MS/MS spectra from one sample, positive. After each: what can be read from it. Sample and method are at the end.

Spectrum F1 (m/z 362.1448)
strong (>30%): 362.1450 [C15H24NO9+ precursor]
medium (5-30%): 80.0497 [C5H6N+] 126.0551 [C6H8NO2+] 152.0708 [C8H10NO2+] 170.0816 [C8H12NO3+] 184.0971 [C9H14NO3+] 198.0763 [C9H12NO4+] 230.1025 [C10H16NO5+] 262.1075 [C14H16NO4+] 344.1348 [C15H22NO8+ (H2O lost)]
Interpretation: Ion formula C15H24NO9+; adduct and structure open. Class: Carboxylic acids and derivatives. Estimated probability 1.00. RT 59 s.

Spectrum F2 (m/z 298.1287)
strong (>30%): 234.1129 [C13H16NO3+ (CH2O2 + H2O lost)] 252.1233 [C13H18NO4+ (CH2O2 lost)] 280.1183 [C14H18NO5+ (H2O lost)] 298.1288 [C14H20NO6+ precursor]
medium (5-30%): 109.0649 [C7H9O+] 119.0857 [C9H11+] 126.0551 [C6H8NO2+] 192.1020 [C11H14NO2+] 238.1077 [C12H16NO4+ (C2H4O2 lost)] 240.0869 [C11H14NO5+ (C3H6O lost)]
Interpretation: Ion formula C14H20NO6+; adduct and structure open. Estimated probability 1.00. RT 59 s.

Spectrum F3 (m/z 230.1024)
strong (>30%): 124.0759 [C7H10NO+] 184.0971 [C9H14NO3+ (CH2O2 lost)] 230.1025 [C10H16NO5+ precursor]
medium (5-30%): 80.0497 [C5H6N+] 106.0652 [C7H8N+] 140.0707 [C7H10NO2+ (C3H6O3 lost)] 152.0707 [C8H10NO2+ (C2H6O3 lost)] 166.0864 [C9H12NO2+ (CH2O2 + H2O lost)] 170.0814 [C8H12NO3+ (C2H4O2 lost)] 212.0919 [C10H14NO4+ (H2O lost)]
Interpretation: Ion formula C10H16NO5+; adduct and structure open. Estimated probability 1.00. RT 60 s.

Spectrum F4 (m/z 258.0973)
strong (>30%): 148.0758 [C9H10NO+] 194.0814 [C10H12NO3+ (CH2O2 + H2O lost)] 212.0920 [C10H14NO4+ (CH2O2 lost)] 240.0869 [C11H14NO5+ (H2O lost)] 258.0976 [C11H16NO6+ precursor]
medium (5-30%): 120.0809 [C8H10N+] 121.0649 [C8H9O+] 149.0600 [C9H9O2+] 166.0865 [C9H12NO2+ (C2H4O4 lost)] 167.0706 [C9H11O3+ (C2H5NO3 lost)]
Interpretation: C11H16NO6+; most likely C11H15NO6 as [M+H]+. No structure assigned. Class: Carboxylic acids and derivatives. Estimated probability 0.84. RT 61 s.

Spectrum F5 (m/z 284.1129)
strong (>30%): 238.1078 [C12H16NO4+ (CH2O2 lost)] 284.1136 [C13H18NO6+ precursor]
medium (5-30%): 94.0651 [C6H8N+] 152.0708 [C8H10NO2+] 154.0865 [C8H12NO2+] 161.0598 [C10H9O2+] 174.0917 [C11H12NO+] 192.1020 [C11H14NO2+ (C2H4O4 lost)] 220.0975 [C12H14NO3+ (CH2O2 + H2O lost)] 266.1032 [C13H16NO5+ (H2O lost)]
Interpretation: Ion formula C13H18NO6+; adduct and structure open. Estimated probability 0.99. RT 62 s.

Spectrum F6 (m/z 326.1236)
strong (>30%): 262.1075 [C14H16NO4+ (CH2O2 + H2O lost)] 280.1183 [C14H18NO5+ (CH2O2 lost)] 326.1239 [C15H20NO7+ precursor]
medium (5-30%): 80.0498 [C5H6N+] 137.0596 [C8H9O2+] 174.0916 [C11H12NO+] 216.1019 [C13H14NO2+] 234.1125 [C13H16NO3+ (C2H4O4 lost)] 238.1074 [C12H16NO4+ (C3H4O3 lost)] 308.1136 [C15H18NO6+ (H2O lost)]
Interpretation: Ion formula C15H20NO7+; adduct and structure open. Estimated probability 0.99. RT 62 s.

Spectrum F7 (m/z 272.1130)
strong (>30%): 162.0916 [C10H12NO+] 180.1024 [C10H14NO2+ (C2H4O4 lost)] 208.0973 [C11H14NO3+ (CH2O2 + H2O lost)] 226.1078 [C11H16NO4+ (CH2O2 lost)] 272.1131 [C12H18NO6+ precursor]
medium (5-30%): 88.0395 [C3H6NO2+] 149.0598 [C9H9O2+] 227.1751 236.0923 [C12H14NO4+ (2 H2O lost)] 254.1024 [C12H16NO5+ (H2O lost)]
Interpretation: Ion formula C12H18NO6+; adduct and structure open. Estimated probability 0.99. RT 63 s.

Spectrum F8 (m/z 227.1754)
strong (>30%): 100.1122 [C6H14N+] 209.1651 [C12H21N2O+ (H2O lost)] 227.1758 [C12H23N2O2+ precursor]
weak (<5%): 83.0859 117.1386 139.0867 149.0964 167.1069
Interpretation: Ion formula C12H23N2O2+; adduct and structure open. Estimated probability 1.00. RT 63 s.

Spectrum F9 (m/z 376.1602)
strong (>30%): 376.1609 [C16H26NO9+ precursor]
medium (5-30%): 80.0498 [C5H6N+] 126.0551 [C6H8NO2+] 140.0706 [C7H10NO2+] 170.0812 [C8H12NO3+] 216.0838 216.1050 330.1553 [C15H24NO7+ (CH2O2 lost)] 340.1403 [C16H22NO7+ (2 H2O lost)] 358.1499 [C16H24NO8+ (H2O lost)]
Interpretation: Ion formula C16H26NO9+; adduct and structure open. Estimated probability 0.99. RT 64 s.

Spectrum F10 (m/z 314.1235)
strong (>30%): 126.0551 [C6H8NO2+] 268.1180 [C13H18NO5+ (CH2O2 lost)] 296.1131 [C14H18NO6+ (H2O lost)] 314.1235 [C14H20NO7+ precursor]
medium (5-30%): 80.0497 [C5H6N+] 152.0706 [C8H10NO2+] 198.0763 [C9H12NO4+] 250.1074 [C13H16NO4+ (CH2O2 + H2O lost)] 272.1131 [C12H18NO6+ (C2H2O lost)] 278.1018 [C14H16NO5+ (2 H2O lost)]
Interpretation: C14H20NO7+; most likely C14H19NO7 as [M+H]+. No structure assigned. Estimated probability 0.96. RT 64 s.

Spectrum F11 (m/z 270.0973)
strong (>30%): 126.0551 [C6H8NO2+] 252.0869 [C12H14NO5+ (H2O lost)] 270.0978 [C12H16NO6+ precursor]
medium (5-30%): 80.0498 [C5H6N+] 108.0445 [C6H6NO+] 136.0395 [C7H6NO2+] 160.0759 [C10H10NO+] 178.0864 [C10H12NO2+ (C2H4O4 lost)] 206.0814 [C11H12NO3+ (CH2O2 + H2O lost)] 224.0920 [C11H14NO4+ (CH2O2 lost)]
Interpretation: Ion formula C12H16NO6+; adduct and structure open. Class: Carboxylic acids and derivatives. Estimated probability 1.00. RT 65 s.

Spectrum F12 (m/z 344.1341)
strong (>30%): 126.0551 [C6H8NO2+] 152.0708 [C8H10NO2+] 184.0971 [C9H14NO3+] 198.0761 [C9H12NO4+] 216.1024 [C13H14NO2+] 230.1026 [C10H16NO5+] 262.1078 [C14H16NO4+ (CH6O4 lost)] 308.1132 [C15H18NO6+ (2 H2O lost)] 326.1239 [C15H20NO7+ (H2O lost)] 344.1345 [C15H22NO8+ precursor]
Interpretation: C15H22NO8+; most likely C15H21NO8 as [M+H]+. No structure assigned. Estimated probability 0.97. RT 66 s.

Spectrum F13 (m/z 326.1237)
strong (>30%): 262.1083 [C14H16NO4+ (CH2O2 + H2O lost)] 280.1179 [C14H18NO5+ (CH2O2 lost)] 308.1136 [C15H18NO6+ (H2O lost)] 326.1237 [C15H20NO7+ precursor]
medium (5-30%): 126.0552 [C6H8NO2+] 137.0600 [C8H9O2+] 216.1023 [C13H14NO2+] 228.0869 [C10H14NO5+ (C5H6O2 lost)] 234.1129 [C13H16NO3+ (C2H4O4 lost)] 244.0969 [C14H14NO3+ (CH6O4 lost)]
Interpretation: Ion formula C15H20NO7+; adduct and structure open. Estimated probability 1.00. RT 68 s.

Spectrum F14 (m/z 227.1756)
strong (>30%): 100.1123 [C6H14N+] 209.1654 [C12H21N2O+ (H2O lost)] 227.1758 [C12H23N2O2+ precursor]
weak (<5%): 83.0857 [C6H11+] 90.9769 121.1018 149.0601 167.1069
Interpretation: Ion formula C12H23N2O2+; adduct and structure open. Estimated probability 1.00. RT 69 s.

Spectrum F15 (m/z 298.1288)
strong (>30%): 252.1233 [C13H18NO4+ (CH2O2 lost)] 298.1288 [C14H20NO6+ precursor]
medium (5-30%): 98.0602 [C5H8NO+] 153.0548 [C8H9O3+] 192.1020 [C11H14NO2+] 194.0813 [C10H12NO3+] 210.1127 [C11H16NO3+ (C3H4O3 lost)] 234.1128 [C13H16NO3+ (CH2O2 + H2O lost)] 238.1077 [C12H16NO4+ (C2H4O2 lost)] 256.1181 [C12H18NO5+ (C2H2O lost)]
Interpretation: Ion formula probably C14H20NO6+. Estimated probability 0.59. RT 70 s.

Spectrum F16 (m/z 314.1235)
strong (>30%): 268.1183 [C13H18NO5+ (CH2O2 lost)] 314.1239 [C14H20NO7+ precursor]
medium (5-30%): 80.0498 [C5H6N+] 126.0551 [C6H8NO2+] 152.0708 [C8H10NO2+] 208.0973 [C11H14NO3+] 210.0766 [C10H12NO4+] 250.1077 [C13H16NO4+ (CH2O2 + H2O lost)] 254.1016 296.1131 [C14H18NO6+ (H2O lost)]
Interpretation: C14H20NO7+; most likely C14H19NO7 as [M+H]+. No structure assigned. Estimated probability 0.95. RT 70 s.

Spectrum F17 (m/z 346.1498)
strong (>30%): 300.1443 [C14H22NO6+ (CH2O2 lost)] 346.1500 [C15H24NO8+ precursor]
medium (5-30%): 80.0497 [C5H6N+] 126.0550 [C6H8NO2+] 140.0709 [C7H10NO2+] 166.0862 [C9H12NO2+] 264.1230 [C14H18NO4+ (CH6O4 lost)] 282.1338 [C14H20NO5+ (CH2O2 + H2O lost)] 310.1290 [C15H20NO6+ (2 H2O lost)] 328.1382
Interpretation: C15H24NO8+; most likely C15H23NO8 as [M+H]+. No structure assigned. Estimated probability 0.92. RT 72 s.

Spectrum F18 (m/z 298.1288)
strong (>30%): 234.1129 [C13H16NO3+ (CH2O2 + H2O lost)] 252.1234 [C13H18NO4+ (CH2O2 lost)] 280.1184 [C14H18NO5+ (H2O lost)] 298.1289 [C14H20NO6+ precursor]
medium (5-30%): 161.0963 [C11H13O+] 168.0657 [C8H10NO3+] 192.1020 [C11H14NO2+] 194.0815 [C10H12NO3+] 206.1179 [C12H16NO2+ (C2H4O4 lost)] 238.1076 [C12H16NO4+ (C2H4O2 lost)]
Interpretation: Ion formula C14H20NO6+; adduct and structure open. Class: Carboxylic acids and derivatives. Estimated probability 0.99. RT 75 s.

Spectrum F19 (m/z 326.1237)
strong (>30%): 80.0498 [C5H6N+] 126.0551 [C6H8NO2+] 262.1078 [C14H16NO4+ (CH2O2 + H2O lost)] 280.1183 [C14H18NO5+ (CH2O2 lost)] 308.1134 [C15H18NO6+ (H2O lost)] 326.1240 [C15H20NO7+ precursor]
medium (5-30%): 137.0599 [C8H9O2+] 216.1023 [C13H14NO2+] 234.1127 [C13H16NO3+ (C2H4O4 lost)] 244.0971 [C14H14NO3+ (CH6O4 lost)]
Interpretation: Ion formula C15H20NO7+; adduct and structure open. Estimated probability 1.00. RT 76 s.

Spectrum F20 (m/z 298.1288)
strong (>30%): 109.0650 [C7H9O+] 174.0916 [C11H12NO+] 252.1236 [C13H18NO4+ (CH2O2 lost)] 280.1182 [C14H18NO5+ (H2O lost)] 298.1288 [C14H20NO6+ precursor]
medium (5-30%): 131.0856 [C10H11+] 146.0966 [C10H12N+] 188.1072 [C12H14NO+] 192.1019 [C11H14NO2+] 234.1128 [C13H16NO3+ (CH2O2 + H2O lost)]
Interpretation: Ion formula C14H20NO6+; adduct and structure open. Estimated probability 1.00. RT 80 s.

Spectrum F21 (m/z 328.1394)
strong (>30%): 126.0551 [C6H8NO2+] 264.1231 [C14H18NO4+ (CH2O2 + H2O lost)] 310.1286 [C15H20NO6+ (H2O lost)] 328.1393 [C15H22NO7+ precursor]
medium (5-30%): 80.0497 [C5H6N+] 112.0395 [C5H6NO2+] 179.1068 [C11H15O2+] 218.1176 [C13H16NO2+] 246.1127 [C14H16NO3+ (CH6O4 lost)] 282.1341 [C14H20NO5+ (CH2O2 lost)]
Interpretation: Ion formula C15H22NO7+; adduct and structure open. Class: Carboxylic acids and derivatives. Estimated probability 1.00. RT 81 s.

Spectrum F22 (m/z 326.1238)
strong (>30%): 126.0550 [C6H8NO2+] 262.1074 [C14H16NO4+ (CH2O2 + H2O lost)] 280.1180 [C14H18NO5+ (CH2O2 lost)] 308.1131 [C15H18NO6+ (H2O lost)] 326.1240 [C15H20NO7+ precursor]
medium (5-30%): 137.0599 [C8H9O2+] 152.0706 [C8H10NO2+] 216.1020 [C13H14NO2+] 234.1121 [C13H16NO3+ (C2H4O4 lost)] 244.0963 [C14H14NO3+ (CH6O4 lost)]
Interpretation: Ion formula C15H20NO7+; adduct and structure open. Class: Carboxylic acids and derivatives. Estimated probability 1.00. RT 81 s.

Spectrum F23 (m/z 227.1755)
strong (>30%): 100.1122 [C6H14N+] 209.1650 [C12H21N2O+ (H2O lost)] 227.1757 [C12H23N2O2+ precursor]
weak (<5%): 83.0856 [C6H11+] 90.9766 167.1070
Interpretation: Ion formula C12H23N2O2+; adduct and structure open. Estimated probability 1.00. RT 82 s.

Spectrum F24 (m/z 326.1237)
strong (>30%): 80.0497 [C5H6N+] 126.0553 [C6H8NO2+] 216.1025 [C13H14NO2+] 244.0976 [C14H14NO3+ (CH6O4 lost)] 262.1079 [C14H16NO4+ (CH2O2 + H2O lost)] 280.1183 [C14H18NO5+ (CH2O2 lost)] 308.1130 [C15H18NO6+ (H2O lost)] 326.1239 [C15H20NO7+ precursor]
medium (5-30%): 137.0599 [C8H9O2+] 234.1124 [C13H16NO3+ (C2H4O4 lost)]
Interpretation: Ion formula C15H20NO7+; adduct and structure open. Estimated probability 1.00. RT 87 s.

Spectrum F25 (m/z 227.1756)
strong (>30%): 100.1122 [C6H14N+] 227.1758 [C12H23N2O2+ precursor]
medium (5-30%): 83.0857 [C6H11+] 90.9769 209.1652 [C12H21N2O+ (H2O lost)]
weak (<5%): 121.1011 149.0966 167.1072 209.1188
Interpretation: Ion formula C12H23N2O2+; adduct and structure open. Estimated probability 1.00. RT 88 s.

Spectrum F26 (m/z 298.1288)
strong (>30%): 298.1288 [C14H20NO6+ precursor]
medium (5-30%): 82.0652 [C5H8N+] 109.0649 [C7H9O+] 150.0914 [C9H12NO+] 167.0703 [C9H11O3+] 210.1130 [C11H16NO3+ (C3H4O3 lost)] 234.1128 [C13H16NO3+ (CH2O2 + H2O lost)] 252.1235 [C13H18NO4+ (CH2O2 lost)] 256.1179 [C12H18NO5+ (C2H2O lost)] 280.1183 [C14H18NO5+ (H2O lost)]
Interpretation: C14H20NO6+; most likely C14H19NO6 as [M+H]+. No structure assigned. Estimated probability 0.85. RT 90 s.

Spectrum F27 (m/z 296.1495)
strong (>30%): 296.1496 [C15H22NO5+ precursor]
medium (5-30%): 88.0395 [C3H6NO2+] 178.0864 [C10H12NO2+] 236.1284 [C13H18NO3+ (C2H4O2 lost)] 238.1075 [C12H16NO4+ (C3H6O lost)] 254.1388 [C13H20NO4+ (C2H2O lost)]
weak (<5%): 149.0963 [C10H13O+] 160.0757 [C10H10NO+] 194.1180 [C11H16NO2+] 250.1077 [C13H16NO4+ (C2H6O lost)]
Interpretation: Ion formula C15H22NO5+; adduct and structure open. Estimated probability 0.98. RT 93 s.

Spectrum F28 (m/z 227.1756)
strong (>30%): 100.1122 [C6H14N+] 209.1651 [C12H21N2O+ (H2O lost)] 227.1758 [C12H23N2O2+ precursor]
weak (<5%): 83.0859 [C6H11+] 90.9767 117.1389 121.1016 149.0963 167.1068 209.1177
Interpretation: Ion formula C12H23N2O2+; adduct and structure open. Estimated probability 1.00. RT 94 s.

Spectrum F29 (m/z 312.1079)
strong (>30%): 220.0971 [C12H14NO3+ (C2H4O4 lost)] 266.1027 [C13H16NO5+ (CH2O2 lost)] 312.1079 [C14H18NO7+ precursor]
medium (5-30%): 80.0498 [C5H6N+] 95.0493 [C6H7O+] 126.0551 [C6H8NO2+] 192.1020 [C11H14NO2+] 202.0860 [C12H12NO2+] 248.0914 [C13H14NO4+ (CH2O2 + H2O lost)] 294.0979 [C14H16NO6+ (H2O lost)]
Interpretation: C14H18NO7+; most likely C14H17NO7 as [M+H]+. No structure assigned. Estimated probability 0.85. RT 96 s.

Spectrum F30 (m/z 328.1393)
strong (>30%): 80.0497 [C5H6N+] 126.0551 [C6H8NO2+] 246.1128 [C14H16NO3+ (CH6O4 lost)] 264.1233 [C14H18NO4+ (CH2O2 + H2O lost)] 292.1182 [C15H18NO5+ (2 H2O lost)] 310.1288 [C15H20NO6+ (H2O lost)]
medium (5-30%): 152.0707 [C8H10NO2+] 200.1073 [C13H14NO+] 218.1179 [C13H16NO2+] 328.1395 [C15H22NO7+ precursor]
Interpretation: C15H22NO7+; most likely C15H21NO7 as [M+H]+. No structure assigned. Estimated probability 0.92. RT 97 s.

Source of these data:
Acquired on: Q Exactive
Study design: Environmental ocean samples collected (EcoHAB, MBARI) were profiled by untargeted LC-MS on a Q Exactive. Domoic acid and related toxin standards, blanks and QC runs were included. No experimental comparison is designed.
Run type: standard
Material: dainic acid A
Method: Q Exactive
Dataset: 220420 EcoHABMBARI0421 EnvMetabOrbi
